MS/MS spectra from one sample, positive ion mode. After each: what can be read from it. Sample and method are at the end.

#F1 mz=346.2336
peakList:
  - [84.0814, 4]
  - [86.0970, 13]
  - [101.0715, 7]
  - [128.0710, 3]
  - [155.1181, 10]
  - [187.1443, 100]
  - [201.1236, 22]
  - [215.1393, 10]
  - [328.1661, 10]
Peaks explained: 201.1236 C9H17N2O3+, 187.1443 C9H19N2O2+, 86.0970 C5H12N+. C16H32N3O5+; most likely C16H31N3O5 as [M+H]+. No structure assigned. tR 538 s.

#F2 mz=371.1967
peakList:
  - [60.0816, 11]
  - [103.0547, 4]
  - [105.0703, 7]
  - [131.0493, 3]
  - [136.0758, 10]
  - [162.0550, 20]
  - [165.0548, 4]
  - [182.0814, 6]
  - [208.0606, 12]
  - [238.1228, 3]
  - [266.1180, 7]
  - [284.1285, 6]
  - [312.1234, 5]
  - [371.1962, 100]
C21H27N2O4+; most likely C21H27N2O4 as [M]+. No structure assigned. tR 538 s.
Ranked candidates for C21H27N2O4 [M]+: C[N+](C)(C)C(Cc1ccccc1)C(=O)NC(Cc1ccc(O)cc1)C(=O)O (in silico): 0.21; none of these: 0.79

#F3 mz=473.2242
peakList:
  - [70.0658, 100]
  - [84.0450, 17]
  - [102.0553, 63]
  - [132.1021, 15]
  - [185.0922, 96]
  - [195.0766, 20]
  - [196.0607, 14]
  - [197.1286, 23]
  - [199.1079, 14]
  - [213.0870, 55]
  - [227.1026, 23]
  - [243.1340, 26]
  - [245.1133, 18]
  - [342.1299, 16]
C20H33N4O9+; most likely C20H32N4O9 as [M+H]+. No structure assigned. tR 539 s.

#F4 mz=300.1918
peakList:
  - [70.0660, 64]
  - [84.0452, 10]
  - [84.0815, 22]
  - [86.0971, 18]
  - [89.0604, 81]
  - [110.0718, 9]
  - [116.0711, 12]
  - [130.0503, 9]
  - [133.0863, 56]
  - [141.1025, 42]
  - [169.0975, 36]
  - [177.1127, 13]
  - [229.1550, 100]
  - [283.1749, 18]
C14H26N3O4+; most likely C14H25N3O4 as [M+H]+. No structure assigned. tR 539 s.
Ranked candidates for C14H25N3O4 [M+H]+: Ala-Pro-Ile, CCC(C)C(NC(=O)C1CCCN1C(=O)C(C)N)C(=O)O: 0.16; Ala-Pro-Leu, CC(C)CC(NC(=O)C1CCCN1C(=O)C(C)N)C(=O)O: 0.04; none of these: 0.80

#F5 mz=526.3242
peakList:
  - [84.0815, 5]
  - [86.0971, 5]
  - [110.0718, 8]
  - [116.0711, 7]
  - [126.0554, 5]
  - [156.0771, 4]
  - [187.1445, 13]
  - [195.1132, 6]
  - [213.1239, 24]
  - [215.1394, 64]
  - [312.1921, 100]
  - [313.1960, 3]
C25H44N5O7+; most likely C25H43N5O7 as [M+H]+. No structure assigned. Class: Polypeptides. tR 539 s.

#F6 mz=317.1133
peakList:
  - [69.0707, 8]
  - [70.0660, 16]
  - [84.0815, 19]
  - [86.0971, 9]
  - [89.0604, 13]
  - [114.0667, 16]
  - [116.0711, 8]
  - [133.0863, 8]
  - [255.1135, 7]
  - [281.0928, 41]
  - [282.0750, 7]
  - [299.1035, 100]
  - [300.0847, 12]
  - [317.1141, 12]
C16H17N2O5+; most likely C16H16N2O5 as [M+H]+. No structure assigned. tR 541 s.

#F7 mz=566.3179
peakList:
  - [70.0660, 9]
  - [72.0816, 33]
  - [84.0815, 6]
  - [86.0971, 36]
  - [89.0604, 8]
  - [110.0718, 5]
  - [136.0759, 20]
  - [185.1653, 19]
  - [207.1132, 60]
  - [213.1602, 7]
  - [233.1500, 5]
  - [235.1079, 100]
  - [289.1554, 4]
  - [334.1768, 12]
Main product ions: 235.1079 C12H15N2O3+, 207.1132 C11H15N2O2+. C27H44N5O8+; most likely C27H43N5O8 as [M+H]+. No structure assigned. Class: Polypeptides. tR 542 s.
Ranked candidates for C27H43N5O8 [M+H]+: CCC(C)C(NC(=O)C(NC(=O)C(Cc1ccc(O)cc1)NC(=O)C(C)N)C(C)C)C(=O)NC(C(=O)O)C(C)O (in silico): 0.13; none of these: 0.87

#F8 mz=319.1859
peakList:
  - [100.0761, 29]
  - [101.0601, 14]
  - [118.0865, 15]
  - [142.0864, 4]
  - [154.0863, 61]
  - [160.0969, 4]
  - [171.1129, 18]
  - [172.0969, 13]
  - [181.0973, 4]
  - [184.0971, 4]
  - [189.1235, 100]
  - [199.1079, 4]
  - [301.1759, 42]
C14H27N2O6+; most likely C14H26N2O6 as [M+H]+. No structure assigned. tR 544 s.
Ranked candidates for C14H26N2O6 [M+H]+: CC(C)(CO)C(O)C(=O)NCCC(=O)NCCCCC(=O)O (in silico): 0.11; none of these: 0.89

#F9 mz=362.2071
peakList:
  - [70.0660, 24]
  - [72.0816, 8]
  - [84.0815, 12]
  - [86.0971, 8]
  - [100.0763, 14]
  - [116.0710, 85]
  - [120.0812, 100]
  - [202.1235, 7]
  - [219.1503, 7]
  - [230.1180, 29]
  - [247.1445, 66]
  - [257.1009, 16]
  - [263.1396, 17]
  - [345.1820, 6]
Fragment formulas: 247.1445 C14H19N2O2+, 120.0812 C8H10N+, 116.0710 C5H10NO2+. C19H28N3O4+; most likely C19H27N3O4 as [M+H]+. No structure assigned. Class: Carboxylic acids and derivatives. tR 545 s.
Ranked candidates for C19H27N3O4 [M+H]+: NCCCCC(=O)NC(Cc1ccccc1)C(=O)N1CCCC1C(=O)O (in silico): 0.17; Val-Phe-Pro, CC(C)C(N)C(=O)NC(Cc1ccccc1)C(=O)N1CCCC1C(=O)O: 0.04; none of these: 0.79

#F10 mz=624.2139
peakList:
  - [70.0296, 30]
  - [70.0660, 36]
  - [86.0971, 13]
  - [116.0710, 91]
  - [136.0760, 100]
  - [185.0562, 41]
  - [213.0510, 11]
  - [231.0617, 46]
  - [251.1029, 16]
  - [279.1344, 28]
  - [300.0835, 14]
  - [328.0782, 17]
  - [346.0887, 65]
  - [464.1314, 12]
Main product ions: 346.0887 C12H16N3O9+, 231.0617 C8H11N2O6+, 185.0562 C7H9N2O4+, 136.0760 C8H10NO+, 116.0710 C5H10NO2+, 70.0660 C4H8N+. C26H34N5O13+; most likely C26H33N5O13 as [M+H]+. No structure assigned. tR 545 s.

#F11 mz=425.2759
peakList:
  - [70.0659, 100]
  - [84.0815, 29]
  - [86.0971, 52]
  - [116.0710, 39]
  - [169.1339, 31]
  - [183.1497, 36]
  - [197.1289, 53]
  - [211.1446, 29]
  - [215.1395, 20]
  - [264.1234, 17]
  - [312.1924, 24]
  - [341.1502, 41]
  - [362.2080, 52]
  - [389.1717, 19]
C21H37N4O5+; most likely C21H36N4O5 as [M+H]+. No structure assigned. tR 546 s.

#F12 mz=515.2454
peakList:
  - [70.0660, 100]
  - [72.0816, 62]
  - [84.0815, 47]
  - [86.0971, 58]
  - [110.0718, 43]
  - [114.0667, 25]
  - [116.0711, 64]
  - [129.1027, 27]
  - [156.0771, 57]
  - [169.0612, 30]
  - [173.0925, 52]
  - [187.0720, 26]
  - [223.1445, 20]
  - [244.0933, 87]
C21H35N6O9+; most likely C21H34N6O9 as [M+H]+. No structure assigned. Class: Polypeptides. tR 546 s.

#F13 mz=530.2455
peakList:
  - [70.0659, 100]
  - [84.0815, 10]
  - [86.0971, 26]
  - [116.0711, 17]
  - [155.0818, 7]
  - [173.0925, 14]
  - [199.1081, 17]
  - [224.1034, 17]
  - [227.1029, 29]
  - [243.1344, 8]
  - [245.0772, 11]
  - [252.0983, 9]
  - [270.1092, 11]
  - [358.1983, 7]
Peaks explained: 227.1029 C10H15N2O4+, 116.0711 C5H10NO2+, 86.0971 C5H12N+, 70.0659 C4H8N+. C22H36N5O10+; most likely C22H35N5O10 as [M+H]+. No structure assigned. Class: Polypeptides. tR 547 s.

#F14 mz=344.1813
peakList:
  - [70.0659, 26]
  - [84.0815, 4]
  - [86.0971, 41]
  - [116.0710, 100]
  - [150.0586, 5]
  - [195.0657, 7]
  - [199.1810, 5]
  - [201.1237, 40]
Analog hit: Valylproline | CC(C)C(N)C(=O)N1CCCC1C(=O)O | [M+H]+ | delta +129.0426 | +C5H7NO3. 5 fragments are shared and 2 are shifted. Ion C15H26N3O6+, neutral C15H25N3O6. Treat the relationship as a lead only. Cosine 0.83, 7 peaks. tR 547 s.

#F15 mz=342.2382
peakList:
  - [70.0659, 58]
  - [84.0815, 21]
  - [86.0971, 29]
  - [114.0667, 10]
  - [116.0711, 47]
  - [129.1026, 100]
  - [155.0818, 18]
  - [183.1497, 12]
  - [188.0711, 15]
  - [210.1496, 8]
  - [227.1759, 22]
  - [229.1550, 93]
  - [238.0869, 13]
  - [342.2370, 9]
Assigned ions: 229.1550 C11H21N2O3+, 129.1026 C6H13N2O+. C17H32N3O4+; most likely C17H31N3O4 as [M+H]+. No structure assigned. tR 547 s.
Ranked candidates for C17H31N3O4 [M+H]+: Ile-Ile-Pro, CCC(C)C(N)C(=O)NC(C(=O)N1CCCC1C(=O)O)C(C)CC: 0.09; Ile-Leu-Pro, CCC(C)C(N)C(=O)NC(CC(C)C)C(=O)N1CCCC1C(=O)O: 0.05; Leu-Ile-Pro, CCC(C)C(NC(=O)C(N)CC(C)C)C(=O)N1CCCC1C(=O)O: 0.05; Leu-Leu-Pro, CC(C)CC(N)C(=O)NC(CC(C)C)C(=O)N1CCCC1C(=O)O: 0.04; none of these: 0.77

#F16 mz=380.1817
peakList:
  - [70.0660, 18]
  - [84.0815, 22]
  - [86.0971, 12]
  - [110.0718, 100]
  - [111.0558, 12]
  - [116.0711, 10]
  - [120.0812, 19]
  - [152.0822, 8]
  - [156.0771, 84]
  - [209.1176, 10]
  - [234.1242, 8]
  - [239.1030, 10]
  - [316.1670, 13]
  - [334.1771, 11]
C18H26N3O6+; most likely C18H25N3O6 as [M+H]+. No structure assigned. Class: Carboxylic acids and derivatives. tR 548 s.

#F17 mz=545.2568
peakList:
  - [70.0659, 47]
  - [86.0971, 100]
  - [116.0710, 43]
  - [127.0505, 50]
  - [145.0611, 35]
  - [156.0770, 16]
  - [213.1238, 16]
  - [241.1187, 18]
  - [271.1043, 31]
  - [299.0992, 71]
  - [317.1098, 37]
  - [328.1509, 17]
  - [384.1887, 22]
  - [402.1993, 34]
C22H37N6O10+; most likely C22H36N6O10 as [M+H]+. No structure assigned. tR 549 s.

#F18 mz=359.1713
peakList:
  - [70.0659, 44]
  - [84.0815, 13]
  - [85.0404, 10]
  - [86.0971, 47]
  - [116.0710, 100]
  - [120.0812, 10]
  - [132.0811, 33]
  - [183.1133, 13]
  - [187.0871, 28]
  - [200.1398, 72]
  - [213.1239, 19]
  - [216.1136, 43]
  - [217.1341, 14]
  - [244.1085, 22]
C18H23N4O4+; most likely C18H22N4O4 as [M+H]+. No structure assigned. Class: Carboxylic acids and derivatives. tR 550 s.
Ranked candidates for C18H22N4O4 [M+H]+: NCC(=O)NC(Cc1c[nH]c2ccccc12)C(=O)N1CCCC1C(=O)O: 0.59; none of these: 0.41

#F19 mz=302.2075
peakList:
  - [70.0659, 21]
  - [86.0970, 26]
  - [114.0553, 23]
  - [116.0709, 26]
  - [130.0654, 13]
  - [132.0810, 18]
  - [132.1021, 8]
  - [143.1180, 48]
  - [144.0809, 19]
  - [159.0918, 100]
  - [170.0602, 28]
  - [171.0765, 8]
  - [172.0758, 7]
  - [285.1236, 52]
C14H28N3O4+; most likely C14H27N3O4 as [M+H]+. No structure assigned. tR 550 s.

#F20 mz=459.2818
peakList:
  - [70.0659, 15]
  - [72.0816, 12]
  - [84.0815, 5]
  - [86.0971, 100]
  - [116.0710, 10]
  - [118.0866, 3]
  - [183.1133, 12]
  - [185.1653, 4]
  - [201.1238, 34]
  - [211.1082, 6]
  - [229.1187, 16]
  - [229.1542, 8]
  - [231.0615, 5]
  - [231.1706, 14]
Ion formula C21H39N4O7+; adduct and structure open. Class: Polypeptides. tR 550 s.

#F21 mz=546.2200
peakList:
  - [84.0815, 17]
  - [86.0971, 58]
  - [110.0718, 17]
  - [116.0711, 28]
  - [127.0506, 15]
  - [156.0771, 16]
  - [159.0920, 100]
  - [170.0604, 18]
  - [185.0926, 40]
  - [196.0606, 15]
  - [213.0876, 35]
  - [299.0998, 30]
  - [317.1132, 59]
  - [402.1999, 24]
Assigned ions: 213.0876 C9H13N2O4+, 185.0926 C8H13N2O3+, 159.0920 C10H11N2+, 86.0971 C5H12N+. C25H32N5O9+; most likely C25H31N5O9 as [M+H]+. No structure assigned. tR 552 s.
Ranked candidates for C25H31N5O9 [M+H]+: NC(CC(=O)O)C(=O)N1CCCC1C(=O)NC(Cc1c[nH]c2ccccc12)C(=O)NC(CCC(=O)O)C(=O)O (in silico): 0.12; none of these: 0.88

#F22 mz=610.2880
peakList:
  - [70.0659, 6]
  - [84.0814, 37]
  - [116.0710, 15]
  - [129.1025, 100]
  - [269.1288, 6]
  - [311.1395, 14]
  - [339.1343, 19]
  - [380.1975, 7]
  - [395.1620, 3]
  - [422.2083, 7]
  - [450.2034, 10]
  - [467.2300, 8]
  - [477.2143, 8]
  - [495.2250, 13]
Fragments: 339.1343 C19H19N2O4+, 129.1025 C6H13N2O+, 116.0710 C5H10NO2+, 84.0814 C5H10N+. C31H40N5O8+; most likely C31H39N5O8 as [M+H]+. No structure assigned. Class: Carboxylic acids and derivatives. tR 552 s.

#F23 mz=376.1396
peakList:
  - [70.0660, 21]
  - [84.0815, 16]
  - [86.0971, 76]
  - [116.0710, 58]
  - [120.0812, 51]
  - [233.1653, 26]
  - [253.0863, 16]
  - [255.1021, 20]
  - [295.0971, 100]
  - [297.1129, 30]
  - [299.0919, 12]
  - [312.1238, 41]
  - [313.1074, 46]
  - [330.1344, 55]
Assigned ions: 295.0971 C18H15O4+, 116.0710 C5H10NO2+, 86.0971 C5H12N+. Ion formula C19H22NO7+; adduct and structure open. tR 553 s.

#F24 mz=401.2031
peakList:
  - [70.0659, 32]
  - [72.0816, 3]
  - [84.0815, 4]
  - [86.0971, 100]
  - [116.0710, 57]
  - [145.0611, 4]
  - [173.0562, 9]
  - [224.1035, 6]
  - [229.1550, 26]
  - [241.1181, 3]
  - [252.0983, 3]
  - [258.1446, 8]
C17H29N4O7+; most likely C17H28N4O7 as [M+H]+. No structure assigned. tR 553 s.

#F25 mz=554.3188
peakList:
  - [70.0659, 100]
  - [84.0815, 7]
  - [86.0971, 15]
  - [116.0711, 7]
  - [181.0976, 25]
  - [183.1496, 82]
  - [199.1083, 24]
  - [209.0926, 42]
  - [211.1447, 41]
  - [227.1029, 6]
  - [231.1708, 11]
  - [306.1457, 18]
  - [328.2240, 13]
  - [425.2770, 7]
Fragments: 211.1447 C11H19N2O2+, 209.0926 C10H13N2O3+, 199.1083 C9H15N2O3+, 183.1496 C10H19N2O+, 181.0976 C9H13N2O2+, 70.0659 C4H8N+. C26H44N5O8+; most likely C26H43N5O8 as [M+H]+. No structure assigned. Class: Polypeptides. tR 553 s.

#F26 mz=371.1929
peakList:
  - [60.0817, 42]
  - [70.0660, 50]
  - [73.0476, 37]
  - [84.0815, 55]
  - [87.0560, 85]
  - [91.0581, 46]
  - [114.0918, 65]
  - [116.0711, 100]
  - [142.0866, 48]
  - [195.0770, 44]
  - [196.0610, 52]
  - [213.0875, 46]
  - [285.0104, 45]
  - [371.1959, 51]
C16H27N4O6+; most likely C16H26N4O6 as [M+H]+. No structure assigned. tR 555 s.
Ranked candidates for C16H26N4O6 [M+H]+: CC(=O)NC(C(=O)NC(CC(N)=O)C(=O)N1CCCC1C(=O)O)C(C)C (in silico): 0.10; none of these: 0.90

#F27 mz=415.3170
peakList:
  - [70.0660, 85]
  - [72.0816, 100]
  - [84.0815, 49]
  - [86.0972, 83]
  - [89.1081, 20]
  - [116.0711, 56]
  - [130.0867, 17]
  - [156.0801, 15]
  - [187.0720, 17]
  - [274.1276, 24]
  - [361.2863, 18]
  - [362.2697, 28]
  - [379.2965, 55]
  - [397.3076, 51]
Peaks explained: 86.0972 C5H12N+, 72.0816 C4H10N+, 70.0660 C4H8N+. C22H43N2O5+; most likely C22H42N2O5 as [M+H]+. No structure assigned. tR 558 s.

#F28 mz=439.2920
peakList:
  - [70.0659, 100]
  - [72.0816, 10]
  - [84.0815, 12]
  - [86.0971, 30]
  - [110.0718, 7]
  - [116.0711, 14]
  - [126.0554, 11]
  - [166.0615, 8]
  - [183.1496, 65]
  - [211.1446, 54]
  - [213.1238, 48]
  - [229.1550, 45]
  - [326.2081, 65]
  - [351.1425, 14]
Peaks explained: 326.2081 C16H28N3O4+, 70.0659 C4H8N+. C22H39N4O5+; most likely C22H38N4O5 as [M+H]+. No structure assigned. Class: Polypeptides. tR 558 s.
Ranked candidates for C22H38N4O5 [M+H]+: CC(C)CC(N)C(=O)N1CCCC1C(=O)N1CCCC1C(=O)NC(CC(C)C)C(=O)O: 0.04; CCC(C)C(NC(=O)C1CCCN1C(=O)C1CCCN1C(=O)C(N)CC(C)C)C(=O)O (in silico): 0.04; CCC(C)C(N)C(=O)N1CCCC1C(=O)N1CCCC1C(=O)NC(C(=O)O)C(C)CC (in silico): 0.03; CCC(C)C(N)C(=O)N1CCCC1C(=O)N1CCCC1C(=O)NC(CC(C)C)C(=O)O (in silico): 0.03; none of these: 0.86

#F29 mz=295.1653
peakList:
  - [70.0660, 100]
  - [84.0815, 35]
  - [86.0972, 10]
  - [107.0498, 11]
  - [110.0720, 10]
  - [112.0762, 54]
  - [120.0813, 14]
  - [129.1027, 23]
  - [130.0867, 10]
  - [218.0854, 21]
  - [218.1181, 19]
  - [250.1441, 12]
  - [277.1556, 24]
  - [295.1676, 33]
Ion formula C15H23N2O4+; adduct and structure open. tR 558 s.

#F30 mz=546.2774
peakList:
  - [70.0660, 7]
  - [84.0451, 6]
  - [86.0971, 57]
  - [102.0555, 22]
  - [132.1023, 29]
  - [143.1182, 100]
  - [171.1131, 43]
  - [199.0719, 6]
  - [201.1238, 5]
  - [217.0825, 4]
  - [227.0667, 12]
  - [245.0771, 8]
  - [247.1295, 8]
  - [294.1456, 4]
Ion formula C23H40N5O10+; adduct and structure open. tR 559 s.

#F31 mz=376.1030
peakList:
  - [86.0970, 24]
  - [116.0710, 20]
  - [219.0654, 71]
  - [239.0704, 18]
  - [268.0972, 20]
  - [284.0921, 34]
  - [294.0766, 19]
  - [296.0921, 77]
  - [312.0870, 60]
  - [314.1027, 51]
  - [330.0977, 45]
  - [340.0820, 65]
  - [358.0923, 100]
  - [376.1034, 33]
Peaks explained: 358.0923 C18H16NO7+, 296.0921 C17H14NO4+. Ion formula C18H18NO8+; adduct and structure open. tR 560 s.

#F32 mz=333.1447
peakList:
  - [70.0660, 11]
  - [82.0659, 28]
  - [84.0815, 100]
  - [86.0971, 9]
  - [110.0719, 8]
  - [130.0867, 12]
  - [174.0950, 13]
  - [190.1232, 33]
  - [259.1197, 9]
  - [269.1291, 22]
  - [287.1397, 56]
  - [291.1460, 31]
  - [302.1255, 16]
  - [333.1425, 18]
Formula only (level 4): ion C17H21N2O5+; adduct uncertain. tR 560 s.

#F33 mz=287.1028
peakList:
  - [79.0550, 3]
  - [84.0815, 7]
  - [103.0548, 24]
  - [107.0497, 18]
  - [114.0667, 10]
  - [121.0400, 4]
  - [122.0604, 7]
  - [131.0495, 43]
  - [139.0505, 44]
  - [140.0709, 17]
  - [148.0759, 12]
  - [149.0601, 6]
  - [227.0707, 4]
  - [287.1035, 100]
Ion C15H15N2O4+; neutral C15H14N2O4, RDBE 10; structure open. tR 561 s.

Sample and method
Organism or sample type: Mus musculus
Acquired on: Q-Exactive
Study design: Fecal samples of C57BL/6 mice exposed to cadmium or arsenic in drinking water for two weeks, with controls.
Sample metadata: medium: drinking water; time: 2 weeks exposure; strain: C57BL/6; method: nanoLC Q-Exactive positive DDA; material: feces
Title: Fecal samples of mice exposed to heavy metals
